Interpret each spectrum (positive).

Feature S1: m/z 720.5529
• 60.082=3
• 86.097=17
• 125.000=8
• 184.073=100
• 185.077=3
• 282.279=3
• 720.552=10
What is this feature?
Fragments are those of a phosphatidylcholine. Mass fits PC 31:0, C39H78NO8P, as [M+H]+. Retention 14.0 min.
Peaks:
720.552 C39H79NO8P+ precursor
184.073 C5H15NO4P+
125.000 C2H6O4P+
86.097 C5H12N+

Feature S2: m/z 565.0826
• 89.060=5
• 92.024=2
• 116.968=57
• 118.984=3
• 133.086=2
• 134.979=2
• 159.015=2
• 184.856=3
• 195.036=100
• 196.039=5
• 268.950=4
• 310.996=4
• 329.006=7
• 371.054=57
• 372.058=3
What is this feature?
No confident match or formula. Retention 13.8 min.

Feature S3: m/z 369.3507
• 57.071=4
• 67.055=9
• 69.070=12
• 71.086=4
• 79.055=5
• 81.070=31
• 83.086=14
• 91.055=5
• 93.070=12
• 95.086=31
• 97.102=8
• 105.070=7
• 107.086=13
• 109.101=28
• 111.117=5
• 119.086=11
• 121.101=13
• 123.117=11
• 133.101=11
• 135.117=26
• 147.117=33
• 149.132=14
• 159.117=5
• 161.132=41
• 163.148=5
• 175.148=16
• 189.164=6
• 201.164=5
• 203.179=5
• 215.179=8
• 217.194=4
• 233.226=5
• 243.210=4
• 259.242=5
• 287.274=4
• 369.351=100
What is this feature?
The ion is C27H45+. Class: Steroids and steroid derivatives. Retention 13.7 min.
Peaks:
369.351 C27H45+ precursor
287.274 C21H35+ (C6H10 lost)
259.242 C19H31+
243.210 C18H27+
233.226 C17H29+
203.179 C15H23+
201.164 C15H21+
189.164 C14H21+
175.148 C13H19+
163.148 C12H19+
161.132 C12H17+
159.117 C12H15+
149.132 C11H17+
147.117 C11H15+
135.117 C10H15+
133.101 C10H13+
123.117 C9H15+
121.101 C9H13+
119.086 C9H11+
111.117 C8H15+
109.101 C8H13+
107.086 C8H11+
105.070 C8H9+
97.102 C7H13+
95.086 C7H11+
93.070 C7H9+
91.055 C7H7+
83.086 C6H11+
81.070 C6H9+
79.055 C6H7+
71.086 C5H11+
69.070 C5H9+
67.055 C5H7+
57.071 C4H9+
Ranked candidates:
Cholestan-3-One, CC(C)CCCC(C)C1CCC2C3CCC4CC(=O)CCC4(C)C3CCC12C as [M+H-H2O]+ (0.18)
5-beta-cholestan-3-beta,6-beta-diol, CC(C)CCCC(C)C1CCC2C3CC(O)C4CC(O)CCC4(C)C3CCC12C as [M+H-2H2O]+ (0.07)
5beta-cholestane-3alpha,7alpha-diol, CC(C)CCCC(C)C1CCC2C3C(O)CC4CC(O)CCC4(C)C3CCC12C as [M+H-2H2O]+ (0.06)
5alpha-Hydroxycholesterol, CC(C)CCCC(C)C1CCC2C3CCC4(O)CC(O)CCC4(C)C3CCC12C as [M+H-2H2O]+ (0.06)
CC(C)CCCC(C)C1CCC2C3CCC4CC(O)CC(O)C4(C)C3CCC12C as [M+H-2H2O]+ (0.05)
other (0.58)

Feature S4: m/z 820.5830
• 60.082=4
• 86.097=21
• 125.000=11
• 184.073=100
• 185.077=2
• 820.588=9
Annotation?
The ion is C47H83NO8P+. Class: Glycerophospholipids. Retention 13.8 min.
Peaks:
820.588 C47H83NO8P+ precursor
184.073 C5H15NO4P+
125.000 C2H6O4P+
86.097 C5H12N+

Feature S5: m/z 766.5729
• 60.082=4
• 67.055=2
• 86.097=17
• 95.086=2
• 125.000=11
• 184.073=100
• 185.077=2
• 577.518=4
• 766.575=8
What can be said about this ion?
Level 3: PC O-36:5 | C44H80NO7P | [M+H]+. Retention 14.0 min.
Peaks:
766.575 C44H81NO7P+ precursor
184.073 C5H15NO4P+
125.000 C2H6O4P+
86.097 C5H12N+

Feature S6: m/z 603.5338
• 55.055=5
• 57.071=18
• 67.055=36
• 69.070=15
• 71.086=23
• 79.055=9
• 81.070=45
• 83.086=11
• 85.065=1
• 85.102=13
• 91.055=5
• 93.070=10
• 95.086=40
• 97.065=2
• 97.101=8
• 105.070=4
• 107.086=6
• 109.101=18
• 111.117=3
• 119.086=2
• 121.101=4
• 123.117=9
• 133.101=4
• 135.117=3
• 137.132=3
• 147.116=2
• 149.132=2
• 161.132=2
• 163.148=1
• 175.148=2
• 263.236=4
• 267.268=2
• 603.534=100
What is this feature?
C39H71O4+; most likely C39H72O5 as [M+H-H2O]+. No structure assigned. Class: Glycerolipids. Retention 14.0 min.
Peaks:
603.534 C39H71O4+ precursor
267.268 C18H35O+
161.132 C12H17+
149.132 C11H17+
147.116 C11H15+
137.132 C10H17+
135.117 C10H15+
133.101 C10H13+
123.117 C9H15+
121.101 C9H13+
119.086 C9H11+
111.117 C8H15+
109.101 C8H13+
107.086 C8H11+
105.070 C8H9+
97.101 C7H13+
95.086 C7H11+
93.070 C7H9+
91.055 C7H7+
85.102 C6H13+
83.086 C6H11+
81.070 C6H9+
79.055 C6H7+
71.086 C5H11+
69.070 C5H9+
67.055 C5H7+
57.071 C4H9+
55.055 C4H7+

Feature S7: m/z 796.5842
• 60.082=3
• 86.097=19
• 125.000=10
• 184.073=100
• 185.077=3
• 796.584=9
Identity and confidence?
The ion is C45H83NO8P+. Class: Glycerophospholipids. Retention 13.9 min.
Peaks:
796.584 C45H83NO8P+ precursor
184.073 C5H15NO4P+
125.000 C2H6O4P+
86.097 C5H12N+

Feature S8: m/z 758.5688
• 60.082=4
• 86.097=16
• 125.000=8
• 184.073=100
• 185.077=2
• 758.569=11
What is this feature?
phosphatidylcholine; PC 34:2; C42H80NO8P; [M+H]+. Sum composition; the individual chains are not resolved. Retention 13.7 min.
Peaks:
758.569 C42H81NO8P+ precursor
184.073 C5H15NO4P+
125.000 C2H6O4P+
86.097 C5H12N+

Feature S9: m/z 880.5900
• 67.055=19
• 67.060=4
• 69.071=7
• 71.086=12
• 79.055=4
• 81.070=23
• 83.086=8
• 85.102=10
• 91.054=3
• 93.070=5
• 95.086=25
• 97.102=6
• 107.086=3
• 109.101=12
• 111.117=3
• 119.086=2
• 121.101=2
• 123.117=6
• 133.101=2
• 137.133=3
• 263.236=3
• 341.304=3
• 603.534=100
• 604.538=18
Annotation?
Fragments are those of a phosphatidylinositol. Mass fits PI 36:2, C45H83O13P, as [M+NH4]+. Retention 14.0 min.
Peaks:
123.117 C9H15+
109.101 C8H13+
97.102 C7H13+
95.086 C7H11+
93.070 C7H9+
85.102 C6H13+
83.086 C6H11+
81.070 C6H9+
79.055 C6H7+
71.086 C5H11+
69.071 C5H9+
67.055 C5H7+

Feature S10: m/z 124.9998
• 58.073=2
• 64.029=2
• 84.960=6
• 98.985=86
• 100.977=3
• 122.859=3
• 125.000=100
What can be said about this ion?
The ion is C2H6O4P+. May be an in-source fragment. Retention 13.7 min.
Peaks:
125.000 C2H6O4P+ precursor
98.985 H4O4P+ (C2H2 lost)

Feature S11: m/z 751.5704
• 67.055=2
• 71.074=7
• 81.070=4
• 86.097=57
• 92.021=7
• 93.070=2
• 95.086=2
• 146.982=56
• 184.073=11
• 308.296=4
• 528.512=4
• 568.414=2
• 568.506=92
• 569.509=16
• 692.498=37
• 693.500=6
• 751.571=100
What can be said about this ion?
C41H81N2NaO6P+; most likely C41H81N2O6P as [M+Na]+. No structure assigned. Class: Sphingolipids. Retention 13.8 min.
Peaks:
751.571 C41H81N2NaO6P+ precursor
568.506 C36H67NNaO2+
528.512 C34H67NNaO+
308.296 C20H38NO+
146.982 C2H5NaO4P+
86.097 C5H12N+
81.070 C6H9+

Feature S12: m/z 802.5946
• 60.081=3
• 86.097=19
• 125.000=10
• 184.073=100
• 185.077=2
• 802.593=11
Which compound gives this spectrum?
[M+H]+ of PC 36:2;O, C44H84NO9P. Retention 14.0 min.
Peaks:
802.593 C44H85NO9P+ precursor
184.073 C5H15NO4P+
125.000 C2H6O4P+
86.097 C5H12N+

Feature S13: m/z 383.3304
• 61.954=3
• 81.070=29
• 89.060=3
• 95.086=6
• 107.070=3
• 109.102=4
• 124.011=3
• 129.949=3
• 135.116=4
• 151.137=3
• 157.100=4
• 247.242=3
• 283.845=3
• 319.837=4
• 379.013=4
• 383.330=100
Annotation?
C27H43O+; most likely C27H42O as [M+H]+. No structure assigned. Class: Steroids and steroid derivatives. Retention 14.0 min.
Peaks:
383.330 C27H43O+ precursor
247.242 C18H31+
135.116 C10H15+
109.102 C8H13+
95.086 C7H11+
81.070 C6H9+
Ranked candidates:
3,5-cholestadien-7-one, CC(C)CCCC(C)C1CCC2C3C(=O)C=C4C=CCCC4(C)C3CCC12C as [M+H]+ (0.26)
CC(C)CCCC(C)C1CCC2C3C(C=O)=C4C=CCCC4(C)C3CCC12C as [M+H]+ (0.12)
7-Oxocholesterol, CC(C)CCCC(C)C1CCC2C3C(=O)C=C4CC(O)CCC4(C)C3CCC12C as [M+H-H2O]+ (0.06)
other (0.56)

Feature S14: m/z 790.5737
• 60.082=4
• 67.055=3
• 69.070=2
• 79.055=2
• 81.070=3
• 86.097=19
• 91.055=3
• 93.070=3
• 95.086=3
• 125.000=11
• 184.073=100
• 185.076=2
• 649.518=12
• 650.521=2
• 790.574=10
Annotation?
ether phosphatidylcholine; PC O-38:7; C46H80NO7P; [M+H]+. Retention 13.9 min.
Peaks:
790.574 C46H81NO7P+ precursor
649.518 C36H74O7P+
184.073 C5H15NO4P+
125.000 C2H6O4P+
86.097 C5H12N+

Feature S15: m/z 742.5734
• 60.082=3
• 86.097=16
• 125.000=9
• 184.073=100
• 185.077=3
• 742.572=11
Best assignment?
Level 3: PC O-34:3 | C42H80NO7P | [M+H]+. Retention 14.0 min.
Peaks:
742.572 C42H81NO7P+ precursor
184.073 C5H15NO4P+
125.000 C2H6O4P+
86.097 C5H12N+

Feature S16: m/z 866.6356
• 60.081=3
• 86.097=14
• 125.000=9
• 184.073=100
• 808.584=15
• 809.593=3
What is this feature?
Unassigned. Retention 13.8 min.

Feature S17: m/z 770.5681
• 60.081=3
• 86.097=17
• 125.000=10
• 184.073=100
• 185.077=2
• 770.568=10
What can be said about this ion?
The ion is C43H81NO8P+. Class: Glycerophospholipids. Retention 13.6 min.
Peaks:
770.568 C43H81NO8P+ precursor
184.073 C5H15NO4P+
125.000 C2H6O4P+
86.097 C5H12N+

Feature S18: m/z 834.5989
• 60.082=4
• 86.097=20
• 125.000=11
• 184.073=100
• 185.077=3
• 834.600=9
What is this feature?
[M+H]+ of PC 40:6, C48H84NO8P (rule-based lipid annotation). Retention 13.8 min.
Peaks:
834.600 C48H85NO8P+ precursor
184.073 C5H15NO4P+
125.000 C2H6O4P+
86.097 C5H12N+
60.082 C3H10N+

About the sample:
Acquired on: Q-Exactive MS
Study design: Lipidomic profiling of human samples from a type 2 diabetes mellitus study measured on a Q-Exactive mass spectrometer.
Run type: pooled QC
Dataset: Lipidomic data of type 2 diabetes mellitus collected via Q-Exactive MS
Keywords: metabolomics
